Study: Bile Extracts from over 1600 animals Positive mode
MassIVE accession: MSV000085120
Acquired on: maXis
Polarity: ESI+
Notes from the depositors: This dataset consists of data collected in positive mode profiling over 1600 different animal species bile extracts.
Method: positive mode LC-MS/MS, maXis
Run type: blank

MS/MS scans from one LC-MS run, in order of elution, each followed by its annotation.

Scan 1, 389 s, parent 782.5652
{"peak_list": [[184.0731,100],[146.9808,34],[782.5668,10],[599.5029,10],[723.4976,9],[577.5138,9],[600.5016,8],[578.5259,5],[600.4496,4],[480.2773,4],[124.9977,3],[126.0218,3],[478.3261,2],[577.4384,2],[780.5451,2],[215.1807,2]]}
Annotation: Ion formula C42H82NNaO8P+; adduct and structure open. Likely class: Glycerophospholipids. (p = 0.97).
Peak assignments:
  782.5668 C42H82NNaO8P+ precursor
  723.4976 C39H73NaO8P+
  146.9808 C2H5NaO4P+

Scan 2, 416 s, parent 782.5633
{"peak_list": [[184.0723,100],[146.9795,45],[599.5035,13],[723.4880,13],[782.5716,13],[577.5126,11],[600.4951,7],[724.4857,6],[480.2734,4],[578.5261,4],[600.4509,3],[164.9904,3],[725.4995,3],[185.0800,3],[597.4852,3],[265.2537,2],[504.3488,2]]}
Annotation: Ion formula C42H82NNaO8P+; adduct and structure open. Likely class: Glycerophospholipids. (p = 0.97).
Peak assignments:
  782.5716 C42H82NNaO8P+ precursor
  724.4857 C38H72NNaO8P+
  723.4880 C39H73NaO8P+
  600.4951 C36H67NNaO4+

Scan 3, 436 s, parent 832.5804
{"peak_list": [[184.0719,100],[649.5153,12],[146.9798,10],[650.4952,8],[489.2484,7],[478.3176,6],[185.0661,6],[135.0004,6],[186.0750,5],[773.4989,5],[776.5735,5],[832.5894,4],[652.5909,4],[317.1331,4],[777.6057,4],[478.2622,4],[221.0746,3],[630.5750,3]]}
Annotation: Likely formula C48H82NO8P ([M+H]+, ion C48H83NO8P+). Likely class: Glycerophospholipids. (p = 0.99)

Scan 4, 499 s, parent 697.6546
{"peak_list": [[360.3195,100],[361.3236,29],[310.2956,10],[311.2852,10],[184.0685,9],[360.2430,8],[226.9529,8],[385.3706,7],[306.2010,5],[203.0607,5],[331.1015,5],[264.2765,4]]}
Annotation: Ion formula C44H86N2NaO2+; adduct and structure open. Another ion of the same compound would help confirm this. (p = 0.91).
Peak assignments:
  360.3195 C22H43NNaO+
